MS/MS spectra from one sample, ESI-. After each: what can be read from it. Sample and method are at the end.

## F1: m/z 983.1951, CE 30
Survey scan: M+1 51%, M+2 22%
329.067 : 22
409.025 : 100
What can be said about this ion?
Not annotated. Elutes at 4.3 min.

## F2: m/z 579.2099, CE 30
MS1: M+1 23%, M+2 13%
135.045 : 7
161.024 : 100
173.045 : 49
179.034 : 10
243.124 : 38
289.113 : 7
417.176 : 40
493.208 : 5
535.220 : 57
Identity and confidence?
Likely formula C28H36O13 ([M-H]-, ion C28H35O13-). Elutes at 4.1 min.
Peaks:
- 535.220 = C27H35O11- loss of CO2
- 493.208 = C25H33O10- loss of C3H2O3
- 417.176 = C19H29O10-
- 289.113 = C9H21O10-
- 243.124 = C12H19O5-
- 179.034 = C9H7O4-
- 173.045 = C7H9O5-
- 161.024 = C9H5O3-
- 135.045 = C8H7O2-

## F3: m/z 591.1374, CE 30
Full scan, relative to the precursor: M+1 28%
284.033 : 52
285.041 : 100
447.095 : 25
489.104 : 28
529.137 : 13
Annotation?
[M-H]- of C27H28O15; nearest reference CC(O)(CC(=O)O)CC(=O)OCC1OC(Oc2c(-c3ccc(O)cc3)oc3cc(O)cc(O)c3c2=O)C(O)C(O)C1O, or a close isomer. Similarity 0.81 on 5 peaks. Elutes at 4.0 min.
Peaks:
- 489.104 = C23H21O12-
- 447.095 = C21H19O11-
- 285.041 = C15H9O6-
- 284.033 = C15H8O6-•

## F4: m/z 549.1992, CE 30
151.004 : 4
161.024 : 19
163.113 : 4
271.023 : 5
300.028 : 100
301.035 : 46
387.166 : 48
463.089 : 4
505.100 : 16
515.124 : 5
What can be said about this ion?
Likely formula C27H34O12 ([M-H]-, ion C27H33O12-). Elutes at 3.9 min.
Possible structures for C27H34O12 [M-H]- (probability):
- 0.30 O=C(O)CC1CCC(=O)C1CC=CCCOC1OC(COC(=O)C=Cc2ccc(O)c(O)c2)C(O)C(O)C1O
- 0.04 CC(C=CCC1C(=O)CCC1CC(=O)O)OC1OC(COC(=O)C=Cc2ccc(O)c(O)c2)C(O)C(O)C1O (in silico)
- 0.66 other
Peaks:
- 463.089 = C21H19O12- loss of C6H14
- 387.166 = C18H27O9-
- 301.035 = C15H9O7-
- 300.028 = C15H8O7-•
- 163.113 = C11H15O-
- 161.024 = C9H5O3-

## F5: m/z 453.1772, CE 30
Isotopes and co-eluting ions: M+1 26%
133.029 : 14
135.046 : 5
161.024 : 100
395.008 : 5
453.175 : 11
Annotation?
Likely formula C22H30O10 ([M-H]-, ion C22H29O10-). Elutes at 4.1 min.
Peaks:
- 453.175 = C22H29O10- precursor
- 161.024 = C9H5O3-
- 135.046 = C8H7O2-
- 133.029 = C8H5O2-

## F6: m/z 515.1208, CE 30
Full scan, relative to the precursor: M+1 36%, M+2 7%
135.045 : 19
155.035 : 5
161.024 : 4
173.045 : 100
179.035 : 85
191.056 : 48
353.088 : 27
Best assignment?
Composition C25H23O12-; not identified further. Likely class: Organooxygen compounds. Possibly formed in the source. Elutes at 3.9 min.
Peaks:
- 353.088 = C16H17O9-
- 191.056 = C7H11O6-
- 179.035 = C9H7O4-
- 173.045 = C7H9O5-
- 161.024 = C9H5O3-
- 155.035 = C7H7O4-
- 135.045 = C8H7O2-

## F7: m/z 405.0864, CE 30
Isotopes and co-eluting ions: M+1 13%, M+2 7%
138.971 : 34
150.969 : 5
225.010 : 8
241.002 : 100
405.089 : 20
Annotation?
Likely formula C16H22O10S ([M-H]-, ion C16H21O10S-). Elutes at 3.9 min.
Possible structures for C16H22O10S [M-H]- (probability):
- 0.06 C=CCc1ccc(OC2OC(COS(=O)(=O)O)C(O)C(O)C2O)c(OC)c1 (in silico)
- 0.04 CC(=O)CCc1ccc(OC2OC(COS(=O)(=O)O)C(O)C(O)C2O)cc1 (in silico)
- 0.90 other
Peaks:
- 405.089 = C16H21O10S- precursor
- 241.002 = C6H9O8S-
- 138.971 = C2H3O5S-

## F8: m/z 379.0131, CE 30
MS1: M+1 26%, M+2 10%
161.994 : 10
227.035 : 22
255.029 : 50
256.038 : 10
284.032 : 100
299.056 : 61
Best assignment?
Likely formula C16H12O9S ([M-H]-, ion C16H11O9S-). Likely class: Flavonoids. Elutes at 4.2 min.
Possible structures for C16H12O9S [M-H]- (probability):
- 0.13 COc1c(-c2ccc(O)cc2)oc2cc(OS(=O)(=O)O)cc(O)c2c1=O (in silico)
- 0.87 other
Peaks:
- 299.056 = C16H11O6- loss of SO3
- 284.032 = C15H8O6-•
- 227.035 = C13H7O4-

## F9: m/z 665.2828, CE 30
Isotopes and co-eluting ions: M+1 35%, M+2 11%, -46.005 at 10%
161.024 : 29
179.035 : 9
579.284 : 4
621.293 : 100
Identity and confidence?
Composition C33H45O14-; not identified further. Likely class: Prenol lipids. Elutes at 4.3 min.
Peaks:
- 621.293 = C32H45O12- loss of CO2
- 179.035 = C9H7O4-
- 161.024 = C9H5O3-

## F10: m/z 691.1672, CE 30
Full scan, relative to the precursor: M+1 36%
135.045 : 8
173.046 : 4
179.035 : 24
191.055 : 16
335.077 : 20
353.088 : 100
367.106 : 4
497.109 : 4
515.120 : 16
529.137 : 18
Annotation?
Likely formula C35H32O15 ([M-H]-, ion C35H31O15-). Elutes at 3.9 min.
Possible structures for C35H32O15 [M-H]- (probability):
- 0.21 COc1cc(C=CC(=O)OC2C(OC(=O)C=Cc3ccc(O)c(O)c3)CC(O)(C(=O)O)CC2OC(=O)C=Cc2ccc(O)c(O)c2)ccc1O
- 0.06 COC(=O)C1(O)CC(OC(=O)C=Cc2ccc(O)c(O)c2)C(OC(=O)C=Cc2ccc(O)c(O)c2)C(OC(=O)C=Cc2ccc(O)c(O)c2)C1
- 0.06 COc1cc(C=CC(=O)OC2CC(O)(C(=O)O)CC(OC(=O)C=Cc3ccc(O)c(O)c3)C2OC(=O)C=Cc2ccc(O)c(O)c2)ccc1O (in silico)
- 0.67 other
Peaks:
- 529.137 = C26H25O12-
- 515.120 = C25H23O12-
- 497.109 = C25H21O11-
- 353.088 = C16H17O9-
- 335.077 = C16H15O8-
- 191.055 = C7H11O6-
- 179.035 = C9H7O4-
- 173.046 = C7H9O5-
- 135.045 = C8H7O2-

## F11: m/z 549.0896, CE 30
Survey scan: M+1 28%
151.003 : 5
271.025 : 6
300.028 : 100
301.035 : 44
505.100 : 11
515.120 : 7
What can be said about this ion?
Level 2: Quercetin 3-O-malonylglucoside | C24H22O15 | [M-H]- | O=C(O)CC(=O)OCC1OC(Oc2c(-c3ccc(O)c(O)c3)oc3cc(O)cc(O)c3c2=O)C(O)C(O)C1O A positional isomer or stereoisomer could give the same spectrum. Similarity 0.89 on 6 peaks. Elutes at 3.9 min.
Peaks:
- 301.035 = C15H9O7-
- 300.028 = C15H8O7-•

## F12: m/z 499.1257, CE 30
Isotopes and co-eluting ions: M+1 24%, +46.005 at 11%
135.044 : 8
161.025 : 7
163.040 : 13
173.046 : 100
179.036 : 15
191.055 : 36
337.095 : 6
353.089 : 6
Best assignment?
Likely formula C25H24O11 ([M-H]-, ion C25H23O11-). Elutes at 4.0 min.
Possible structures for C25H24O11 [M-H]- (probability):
- 0.04 O=C(C=Cc1ccc(O)c(O)c1)OC1CC(O)(C(=O)O)CC(O)C1OC(=O)C=Cc1ccc(O)cc1
- 0.04 O=C(C=Cc1cccc(O)c1)OC1CC(O)(C(=O)O)CC(O)C1OC(=O)C=Cc1ccc(O)c(O)c1
- 0.04 O=C(C=Cc1ccc(O)cc1)OC1CC(O)(C(=O)O)CC(O)C1OC(=O)C=Cc1ccc(O)c(O)c1 (in silico)
- 0.04 O=C(C=Cc1ccc(O)cc1)OC1CC(O)(C(=O)O)CC(OC(=O)C=Cc2ccc(O)c(O)c2)C1O
- 0.84 other
Peaks:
- 353.089 = C16H17O9-
- 191.055 = C7H11O6-
- 179.036 = C9H7O4-
- 173.046 = C7H9O5-
- 163.040 = C9H7O3-
- 135.044 = C8H7O2-

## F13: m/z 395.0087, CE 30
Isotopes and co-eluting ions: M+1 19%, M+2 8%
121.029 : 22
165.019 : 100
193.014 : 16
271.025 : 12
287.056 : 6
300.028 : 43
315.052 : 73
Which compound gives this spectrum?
Likely formula C16H12O10S ([M-H]-, ion C16H11O10S-). Likely class: Flavonoids. Elutes at 4.1 min.
Possible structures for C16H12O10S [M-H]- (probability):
- 0.07 Rhamnetin 3-O-sulfate, COc1cc(O)c2c(=O)c(OS(=O)(=O)O)c(-c3ccc(O)c(O)c3)oc2c1
- 0.07 COc1cc(O)c2c(=O)c(O)c(-c3ccc(O)c(OS(=O)(=O)O)c3)oc2c1 (in silico)
- 0.86 other
Peaks:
- 315.052 = C16H11O7- loss of SO3
- 300.028 = C15H8O7-•
- 287.056 = C15H11O6-
- 193.014 = C9H5O5-
- 165.019 = C8H5O4-
- 121.029 = C7H5O2-

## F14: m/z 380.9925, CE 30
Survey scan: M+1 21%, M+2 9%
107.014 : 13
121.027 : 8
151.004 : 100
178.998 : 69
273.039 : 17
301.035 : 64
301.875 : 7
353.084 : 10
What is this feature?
Composition C15H9O10S-; not identified further. Elutes at 3.8 min.
Peaks:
- 301.035 = C15H9O7- loss of SO3
- 273.039 = C14H9O6-

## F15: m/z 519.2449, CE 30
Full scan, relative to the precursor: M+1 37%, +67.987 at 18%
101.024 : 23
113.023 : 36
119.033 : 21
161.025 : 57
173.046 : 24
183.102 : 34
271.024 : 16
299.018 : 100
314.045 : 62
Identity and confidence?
No annotation. Elutes at 4.0 min.

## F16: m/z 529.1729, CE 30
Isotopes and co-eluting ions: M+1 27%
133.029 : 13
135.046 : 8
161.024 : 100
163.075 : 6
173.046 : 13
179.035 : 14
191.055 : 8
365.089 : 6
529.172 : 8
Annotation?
Likely formula C27H30O11 ([M-H]-, ion C27H29O11-). Elutes at 4.2 min.
Peaks:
- 529.172 = C27H29O11- precursor
- 365.089 = C17H17O9-
- 179.035 = C9H7O4-
- 173.046 = C7H9O5-
- 161.024 = C9H5O3-
- 135.046 = C8H7O2-
- 133.029 = C8H5O2-

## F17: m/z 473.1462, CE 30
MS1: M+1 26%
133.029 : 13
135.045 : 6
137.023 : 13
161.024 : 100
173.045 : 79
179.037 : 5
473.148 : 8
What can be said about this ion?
Likely formula C24H26O10 ([M-H]-, ion C24H25O10-). Elutes at 4.1 min.
Peaks:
- 473.148 = C24H25O10- precursor
- 173.045 = C7H9O5-
- 161.024 = C9H5O3-
- 137.023 = C7H5O3-
- 135.045 = C8H7O2-
- 133.029 = C8H5O2-

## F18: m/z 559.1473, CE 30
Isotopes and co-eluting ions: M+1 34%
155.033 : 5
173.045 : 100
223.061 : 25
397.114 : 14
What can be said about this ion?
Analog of 4-Caffeoyl-5-feruloylquinic acid (COc1cc(C=CC(=O)OC2CC(O)(C(=O)O)CC(O)C2OC(=O)C=Cc2ccc(O)c(O)c2)ccc1O); mass difference +30.0106, +CH2O. 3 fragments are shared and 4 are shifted. Likely C27H28O13, observed as [M-H]-. The scaffold is a hypothesis. Elutes at 4.0 min.
Peaks:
- 397.114 = C18H21O10-
- 223.061 = C11H11O5-
- 173.045 = C7H9O5-

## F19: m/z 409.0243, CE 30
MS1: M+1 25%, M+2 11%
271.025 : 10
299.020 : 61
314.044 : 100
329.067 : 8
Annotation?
Likely formula C17H14O10S ([M-H]-, ion C17H13O10S-). Likely class: Flavonoids. Elutes at 4.3 min.
Peaks:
- 329.067 = C17H13O7- loss of SO3
- 314.044 = C16H10O7-•

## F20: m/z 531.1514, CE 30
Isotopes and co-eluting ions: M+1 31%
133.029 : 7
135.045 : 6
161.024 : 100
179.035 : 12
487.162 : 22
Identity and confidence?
Likely formula C26H28O12 ([M-H]-, ion C26H27O12-). Elutes at 4.1 min.
Peaks:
- 487.162 = C25H27O10- loss of CO2
- 179.035 = C9H7O4-
- 161.024 = C9H5O3-
- 135.045 = C8H7O2-
- 133.029 = C8H5O2-

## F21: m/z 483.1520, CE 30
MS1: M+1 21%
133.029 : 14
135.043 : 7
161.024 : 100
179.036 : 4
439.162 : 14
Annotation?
Likely formula C22H28O12 ([M-H]-, ion C22H27O12-). Elutes at 4.0 min.
Peaks:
- 439.162 = C21H27O10- loss of CO2
- 179.036 = C9H7O4-
- 161.024 = C9H5O3-
- 133.029 = C8H5O2-

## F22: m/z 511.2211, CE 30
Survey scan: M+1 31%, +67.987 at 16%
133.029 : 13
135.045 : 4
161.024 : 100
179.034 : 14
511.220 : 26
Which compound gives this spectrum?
Likely formula C25H36O11 ([M-H]-, ion C25H35O11-). Elutes at 4.0 min.
Peaks:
- 511.220 = C25H35O11- precursor
- 179.034 = C9H7O4-
- 161.024 = C9H5O3-
- 135.045 = C8H7O2-
- 133.029 = C8H5O2-

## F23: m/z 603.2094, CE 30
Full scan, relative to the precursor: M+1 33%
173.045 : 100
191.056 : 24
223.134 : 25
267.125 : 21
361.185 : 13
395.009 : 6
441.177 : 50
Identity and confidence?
Formula C30H36O13 ([M-H]-), rings plus double bonds: 13. No structure assigned. Elutes at 4.2 min.
Peaks:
- 441.177 = C21H29O10-
- 267.125 = C14H19O5-
- 223.134 = C13H19O3-
- 191.056 = C7H11O6-
- 173.045 = C7H9O5-

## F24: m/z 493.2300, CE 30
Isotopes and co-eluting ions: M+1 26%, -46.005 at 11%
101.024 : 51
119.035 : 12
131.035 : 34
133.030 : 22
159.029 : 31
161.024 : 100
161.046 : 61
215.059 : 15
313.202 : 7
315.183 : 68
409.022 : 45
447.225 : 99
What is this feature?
Composition C22H37O12-; not identified further. Elutes at 4.4 min.
Peaks:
- 447.225 = C21H35O10- loss of CH2O2
- 313.202 = C17H29O5-
- 161.046 = C6H9O5-
- 161.024 = C9H5O3-
- 159.029 = C6H7O5-
- 133.030 = C8H5O2-
- 131.035 = C5H7O4-
- 119.035 = C4H7O4-
- 101.024 = C4H5O3-

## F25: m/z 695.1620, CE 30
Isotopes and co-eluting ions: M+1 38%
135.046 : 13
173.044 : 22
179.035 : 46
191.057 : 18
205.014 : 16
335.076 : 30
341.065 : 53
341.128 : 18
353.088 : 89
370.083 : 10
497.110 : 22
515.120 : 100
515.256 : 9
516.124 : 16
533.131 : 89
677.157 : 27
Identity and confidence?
Likely formula C34H32O16 ([M-H]-, ion C34H31O16-). Elutes at 3.9 min.
Possible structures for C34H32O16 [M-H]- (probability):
- 0.09 O=C(C=Cc1ccc(O)c(O)c1)OC1C(O)CC(O)(C(=O)O)CC1OC(=O)C1C(c2ccc(O)c(O)c2)C(C(=O)O)C1c1ccc(O)c(O)c1 (in silico)
- 0.06 O=C(C=Cc1ccc(O)c(O)c1)OC1CC(O)(C(=O)O)CC(O)C1OC(=O)C1C(c2ccc(O)c(O)c2)C(C(=O)O)C1c1ccc(O)c(O)c1 (in silico)
- 0.85 other
Peaks:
- 533.131 = C25H25O13-
- 515.120 = C25H23O12-
- 497.110 = C25H21O11-
- 353.088 = C16H17O9-
- 341.065 = C18H13O7-
- 335.076 = C16H15O8-
- 179.035 = C9H7O4-
- 135.046 = C8H7O2-

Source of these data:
Species: Ipomoea batatas
MS platform: Shimadzu LCMS-9030
Study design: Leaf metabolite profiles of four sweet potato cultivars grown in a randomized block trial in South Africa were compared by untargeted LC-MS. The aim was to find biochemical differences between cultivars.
Extract: 80% methanol
Method: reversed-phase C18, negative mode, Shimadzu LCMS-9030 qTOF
Strain: Bellevue
Material: leaves
Sample metadata: number: 3
Data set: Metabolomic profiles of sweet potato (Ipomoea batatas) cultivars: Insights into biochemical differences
